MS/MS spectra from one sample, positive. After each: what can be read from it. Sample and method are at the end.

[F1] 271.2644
55.055 9 C4H7+
57.071 50 C4H9+
59.050 4 C3H7O+
69.071 22 C5H9+
71.087 32 C5H11+
73.066 4 C4H9O+
81.071 8 C6H9+
83.086 17 C6H11+
85.102 14 C6H13+
89.060 6
93.070 4 C7H9+
95.086 7 C7H11+
97.065 6 C6H9O+
97.102 13 C7H13+
103.076 36 C5H11O2+
117.091 23 C6H13O2+
121.102 4 C9H13+
125.096 5 C8H13O+
131.107 6 C7H15O2+
135.117 5 C10H15+
149.133 5 C11H17+
271.263 100 precursor
Interpretation: Ion C17H35O2+, likely [M+H]+ of C17H34O2; structure open. Class: Fatty Acyls. (p = 0.99). Eluted at 16.4 min.
Chance of each structure for C17H34O2 [M+H]+: Methyl hexadecanoate, CCCCCCCCCCCCCCCC(=O)OC 38%; something else 62%

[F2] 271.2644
55.055 12 C4H7+
57.071 52 C4H9+
69.071 20 C5H9+
71.087 34 C5H11+
81.071 10 C6H9+
83.086 18 C6H11+
85.102 14 C6H13+
89.060 6
95.086 9 C7H11+
97.065 6 C6H9O+
97.102 11 C7H13+
103.076 43 C5H11O2+
107.086 5 C8H11+
109.102 4 C8H13+
111.117 5 C8H15+
117.091 21 C6H13O2+
121.101 5 C9H13+
125.096 6 C8H13O+
131.107 7 C7H15O2+
135.117 5 C10H15+
139.112 6 C9H15O+
271.263 100 precursor
Interpretation: Ion C17H35O2+, likely [M+H]+ of C17H34O2; structure open. Class: Fatty Acyls. (p = 0.99). Eluted at 16.5 min.
Chance of each structure for C17H34O2 [M+H]+: Methyl hexadecanoate, CCCCCCCCCCCCCCCC(=O)OC 38%; something else 62%

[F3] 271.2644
55.055 10 C4H7+
57.071 49 C4H9+
67.055 4 C5H7+
69.071 21 C5H9+
71.087 26 C5H11+
73.066 2 C4H9O+
81.071 7 C6H9+
83.086 16 C6H11+
85.102 13 C6H13+
89.060 6
95.086 7 C7H11+
97.065 7 C6H9O+
97.102 12 C7H13+
103.076 38 C5H11O2+
111.081 6 C7H11O+
117.092 16 C6H13O2+
121.102 4 C9H13+
125.096 4 C8H13O+
131.107 9 C7H15O2+
135.117 6 C10H15+
145.123 4 C8H17O2+
271.263 100 precursor
Interpretation: Ion C17H35O2+, likely [M+H]+ of C17H34O2; structure open. Class: Fatty Acyls. (p = 0.99). Eluted at 16.5 min.
Chance of each structure for C17H34O2 [M+H]+: Methyl hexadecanoate, CCCCCCCCCCCCCCCC(=O)OC 38%; something else 62%

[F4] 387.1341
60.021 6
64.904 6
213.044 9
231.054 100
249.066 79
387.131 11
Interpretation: No confident match or formula. Eluted at 16.7 min.

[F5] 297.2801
57.071 56 C4H9+
69.071 94 C5H9+
71.086 54 C5H11+
81.071 67 C6H9+
83.086 100 C6H11+
85.102 21 C6H13+
95.086 72 C7H11+
97.066 43 C6H9O+
97.102 71 C7H13+
107.086 42 C8H11+
109.102 53 C8H13+
111.081 44 C7H11O+
111.117 42 C8H15+
121.102 57 C9H13+
135.117 94 C10H15+
139.113 18 C9H15O+
149.133 72 C11H17+
163.148 23 C12H19+
232.929 21
247.242 87
265.253 23
283.030 21
Interpretation: Ion formula C19H37O2+; adduct and structure open. Class: Fatty Acyls. (p = 1.00). Eluted at 16.7 min.

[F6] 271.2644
55.055 14 C4H7+
57.071 50 C4H9+
59.050 4 C3H7O+
69.071 23 C5H9+
71.086 34 C5H11+
73.066 6 C4H9O+
81.071 8 C6H9+
83.086 20 C6H11+
85.102 14 C6H13+
89.060 6
93.071 4 C7H9+
95.086 8 C7H11+
97.065 6 C6H9O+
97.102 15 C7H13+
103.076 37 C5H11O2+
107.086 5 C8H11+
117.091 19 C6H13O2+
121.102 8 C9H13+
125.096 5 C8H13O+
131.107 7 C7H15O2+
135.117 6 C10H15+
271.263 100 precursor
Interpretation: Ion C17H35O2+, likely [M+H]+ of C17H34O2; structure open. Class: Fatty Acyls. (p = 0.99). Eluted at 16.4 min.
Chance of each structure for C17H34O2 [M+H]+: Methyl hexadecanoate, CCCCCCCCCCCCCCCC(=O)OC 38%; something else 62%

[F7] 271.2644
55.055 11 C4H7+
57.071 48 C4H9+
59.050 4 C3H7O+
69.071 21 C5H9+
71.087 28 C5H11+
73.066 6 C4H9O+
81.071 7 C6H9+
83.086 19 C6H11+
85.102 16 C6H13+
89.061 5
95.086 7 C7H11+
97.065 8 C6H9O+
97.102 12 C7H13+
101.060 4 C5H9O2+
103.076 38 C5H11O2+
109.102 4 C8H13+
117.092 22 C6H13O2+
121.102 8 C9H13+
131.107 5 C7H15O2+
135.117 6 C10H15+
149.133 4 C11H17+
271.263 100 precursor
Interpretation: Ion C17H35O2+, likely [M+H]+ of C17H34O2; structure open. Class: Fatty Acyls. (p = 0.99). Eluted at 16.4 min.
Chance of each structure for C17H34O2 [M+H]+: Methyl hexadecanoate, CCCCCCCCCCCCCCCC(=O)OC 38%; something else 62%

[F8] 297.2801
55.055 21 C4H7+
57.071 69 C4H9+
67.055 23 C5H7+
69.071 87 C5H9+
71.087 57 C5H11+
81.071 74 C6H9+
83.086 99 C6H11+
85.102 31 C6H13+
93.071 23 C7H9+
95.086 81 C7H11+
97.066 20 C6H9O+
97.102 100 C7H13+
107.086 52 C8H11+
109.102 56 C8H13+
111.081 23 C7H11O+
121.102 81 C9H13+
135.117 91 C10H15+
149.133 85 C11H17+
163.148 29 C12H19+
177.164 31
247.242 97
265.251 47
Interpretation: Ion formula C19H37O2+; adduct and structure open. Class: Fatty Acyls. (p = 1.00). Eluted at 16.6 min.

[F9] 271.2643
55.055 10 C4H7+
57.071 52 C4H9+
67.055 5 C5H7+
69.071 23 C5H9+
71.050 4 C4H7O+
71.086 34 C5H11+
73.066 6 C4H9O+
81.071 10 C6H9+
83.086 20 C6H11+
85.102 17 C6H13+
89.060 6
95.086 8 C7H11+
97.065 5 C6H9O+
97.102 15 C7H13+
103.076 35 C5H11O2+
111.081 6 C7H11O+
117.091 21 C6H13O2+
121.101 6 C9H13+
131.107 6 C7H15O2+
135.117 7 C10H15+
149.133 4 C11H17+
271.263 100 precursor
Interpretation: Ion C17H35O2+, likely [M+H]+ of C17H34O2; structure open. (p = 0.99). Eluted at 16.5 min.
Chance of each structure for C17H34O2 [M+H]+: Methyl hexadecanoate, CCCCCCCCCCCCCCCC(=O)OC 38%; something else 62%

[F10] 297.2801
55.055 20 C4H7+
57.071 87 C4H9+
67.055 16 C5H7+
69.071 77 C5H9+
71.086 55 C5H11+
81.071 63 C6H9+
83.086 100 C6H11+
85.102 46 C6H13+
95.086 85 C7H11+
97.102 97 C7H13+
107.086 20 C8H11+
109.102 59 C8H13+
111.117 42 C8H15+
121.102 83 C9H13+
125.096 17 C8H13O+
135.117 85 C10H15+
149.133 67 C11H17+
163.148 22 C12H19+
191.181 21
247.241 87
250.938 18
265.254 20 C18H33O+
Interpretation: Ion formula C19H37O2+; adduct and structure open. (p = 1.00). Eluted at 16.4 min.

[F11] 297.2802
57.071 68 C4H9+
67.055 19 C5H7+
69.071 100 C5H9+
71.087 43 C5H11+
81.071 53 C6H9+
83.086 82 C6H11+
93.071 19 C7H9+
95.086 59 C7H11+
97.102 67 C7H13+
107.086 21 C8H11+
109.102 49 C8H13+
111.081 19 C7H11O+
111.117 63 C8H15+
121.101 72 C9H13+
135.118 85 C10H15+
149.133 65 C11H17+
163.148 21
177.165 20
232.928 24
247.242 88
250.940 20
265.254 49 C18H33O+
Interpretation: Ion formula C19H37O2+; adduct and structure open. (p = 1.00). Eluted at 16.4 min.

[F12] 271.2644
55.055 11 C4H7+
57.071 47 C4H9+
69.071 22 C5H9+
71.086 29 C5H11+
73.066 5 C4H9O+
81.071 6 C6H9+
83.086 17 C6H11+
85.102 17 C6H13+
89.061 4
95.086 8 C7H11+
97.065 5 C6H9O+
97.102 14 C7H13+
103.076 37 C5H11O2+
109.102 4 C8H13+
111.081 4 C7H11O+
117.092 18 C6H13O2+
121.102 5 C9H13+
125.096 4 C8H13O+
131.107 6 C7H15O2+
135.117 6 C10H15+
149.133 5 C11H17+
271.263 100 precursor
Interpretation: Ion C17H35O2+, likely [M+H]+ of C17H34O2; structure open. Class: Fatty Acyls. (p = 0.99). Eluted at 16.6 min.
Chance of each structure for C17H34O2 [M+H]+: Methyl hexadecanoate, CCCCCCCCCCCCCCCC(=O)OC 38%; something else 62%

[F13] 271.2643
55.055 11 C4H7+
57.071 46 C4H9+
69.071 21 C5H9+
71.086 28 C5H11+
81.071 9 C6H9+
83.086 19 C6H11+
85.102 16 C6H13+
89.060 6
93.070 4 C7H9+
95.086 8 C7H11+
97.065 7 C6H9O+
97.102 13 C7H13+
103.076 36 C5H11O2+
109.102 5 C8H13+
111.081 4 C7H11O+
117.091 22 C6H13O2+
121.102 6 C9H13+
125.096 4 C8H13O+
131.107 6 C7H15O2+
135.117 5 C10H15+
248.030 8
271.263 100 precursor
Interpretation: Ion C17H35O2+, likely [M+H]+ of C17H34O2; structure open. Class: Fatty Acyls. (p = 0.99). Eluted at 16.6 min.
Chance of each structure for C17H34O2 [M+H]+: Methyl hexadecanoate, CCCCCCCCCCCCCCCC(=O)OC 38%; something else 62%

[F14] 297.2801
55.055 20 C4H7+
57.071 58 C4H9+
69.071 73 C5H9+
71.087 41 C5H11+
81.071 66 C6H9+
83.087 61 C6H11+
85.102 24 C6H13+
93.071 21 C7H9+
95.086 66 C7H11+
97.066 24 C6H9O+
97.102 100 C7H13+
107.087 25 C8H11+
109.102 22 C8H13+
111.118 57 C8H15+
121.102 70 C9H13+
135.117 77 C10H15+
139.112 24 C9H15O+
149.133 57 C11H17+
163.148 19 C12H19+
247.242 95
250.939 20
265.254 49 C18H33O+
Interpretation: Ion formula C19H37O2+; adduct and structure open. Class: Fatty Acyls. (p = 1.00). Eluted at 16.6 min.

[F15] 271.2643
55.055 13 C4H7+
57.071 49 C4H9+
59.050 5 C3H7O+
67.055 4 C5H7+
69.071 23 C5H9+
71.086 28 C5H11+
81.071 8 C6H9+
83.086 19 C6H11+
85.102 16 C6H13+
89.060 4
93.071 5 C7H9+
95.086 7 C7H11+
97.066 6 C6H9O+
97.102 13 C7H13+
103.076 37 C5H11O2+
109.102 5 C8H13+
111.081 6 C7H11O+
117.091 22 C6H13O2+
121.102 6 C9H13+
131.107 7 C7H15O2+
135.117 6 C10H15+
271.263 100 precursor
Interpretation: Ion C17H35O2+, likely [M+H]+ of C17H34O2; structure open. Class: Fatty Acyls. (p = 0.99). Eluted at 16.6 min.
Chance of each structure for C17H34O2 [M+H]+: Methyl hexadecanoate, CCCCCCCCCCCCCCCC(=O)OC 38%; something else 62%

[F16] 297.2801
57.071 72 C4H9+
67.055 29 C5H7+
69.071 100 C5H9+
71.087 58 C5H11+
81.071 76 C6H9+
83.086 83 C6H11+
95.086 94 C7H11+
97.065 28 C6H9O+
97.102 80 C7H13+
107.086 46 C8H11+
109.102 56 C8H13+
111.081 23 C7H11O+
111.117 50 C8H15+
121.102 79 C9H13+
123.117 22 C9H15+
135.117 99 C10H15+
139.112 21 C9H15O+
149.133 73 C11H17+
163.149 27 C12H19+
177.164 21
247.242 89
265.254 50 C18H33O+
Interpretation: Ion formula C19H37O2+; adduct and structure open. Class: Fatty Acyls. (p = 1.00). Eluted at 16.7 min.

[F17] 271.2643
55.055 10 C4H7+
57.071 43 C4H9+
67.055 4 C5H7+
69.071 20 C5H9+
71.086 28 C5H11+
73.066 5 C4H9O+
81.071 10 C6H9+
83.086 18 C6H11+
85.102 16 C6H13+
89.060 6
95.086 8 C7H11+
97.102 12 C7H13+
103.076 37 C5H11O2+
107.086 4 C8H11+
111.081 6 C7H11O+
117.092 21 C6H13O2+
121.102 4 C9H13+
125.096 4 C8H13O+
131.107 6 C7H15O2+
135.117 6 C10H15+
248.029 6
271.263 100 precursor
Interpretation: Ion C17H35O2+, likely [M+H]+ of C17H34O2; structure open. (p = 0.99). Eluted at 16.6 min.
Chance of each structure for C17H34O2 [M+H]+: Methyl hexadecanoate, CCCCCCCCCCCCCCCC(=O)OC 38%; something else 62%

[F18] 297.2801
55.055 23 C4H7+
57.071 76 C4H9+
67.055 45 C5H7+
69.071 91 C5H9+
71.086 67 C5H11+
81.071 74 C6H9+
83.086 100 C6H11+
85.102 25 C6H13+
95.086 64 C7H11+
97.065 23 C6H9O+
97.102 95 C7H13+
107.086 23 C8H11+
109.102 29 C8H13+
111.081 23 C7H11O+
111.117 50 C8H15+
121.102 82 C9H13+
135.117 89 C10H15+
139.112 20 C9H15O+
149.133 58 C11H17+
247.242 90
250.939 21
265.253 48 C18H33O+
Interpretation: Ion formula C19H37O2+; adduct and structure open. (p = 1.00). Eluted at 16.5 min.

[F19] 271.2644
55.055 11 C4H7+
57.071 47 C4H9+
69.071 19 C5H9+
71.086 31 C5H11+
73.066 5 C4H9O+
81.071 7 C6H9+
83.086 20 C6H11+
85.102 16 C6H13+
89.061 6
95.086 7 C7H11+
97.066 7 C6H9O+
97.102 14 C7H13+
103.076 35 C5H11O2+
107.086 5 C8H11+
109.102 5 C8H13+
111.117 4 C8H15+
117.091 23 C6H13O2+
121.102 5 C9H13+
125.096 5 C8H13O+
131.107 5 C7H15O2+
135.117 7 C10H15+
271.263 100 precursor
Interpretation: Ion C17H35O2+, likely [M+H]+ of C17H34O2; structure open. (p = 0.99). Eluted at 16.4 min.
Chance of each structure for C17H34O2 [M+H]+: Methyl hexadecanoate, CCCCCCCCCCCCCCCC(=O)OC 38%; something else 62%

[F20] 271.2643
55.055 9 C4H7+
57.071 53 C4H9+
59.050 5 C3H7O+
69.071 23 C5H9+
71.086 36 C5H11+
73.066 6 C4H9O+
81.071 10 C6H9+
83.086 18 C6H11+
85.102 16 C6H13+
89.060 7
95.086 9 C7H11+
97.065 5 C6H9O+
97.102 11 C7H13+
103.076 40 C5H11O2+
117.091 21 C6H13O2+
121.102 6 C9H13+
125.096 5 C8H13O+
131.107 7 C7H15O2+
135.117 6 C10H15+
149.133 5 C11H17+
248.028 9
271.263 100 precursor
Interpretation: Ion C17H35O2+, likely [M+H]+ of C17H34O2; structure open. Class: Fatty Acyls. (p = 0.99). Eluted at 16.7 min.
Chance of each structure for C17H34O2 [M+H]+: Methyl hexadecanoate, CCCCCCCCCCCCCCCC(=O)OC 38%; something else 62%

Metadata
Organism or sample type: Streptomyces coelicolor
Acquired on: Diones UltiMate 3000
Study design: UPLC-MS/MS of crude extracts from Streptomyces coelicolor strains, apparently including mutants named actAB, soxR and 511, 145.
Preparation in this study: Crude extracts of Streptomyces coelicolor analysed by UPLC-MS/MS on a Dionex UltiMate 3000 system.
Data set: Streptomyces data August 2019
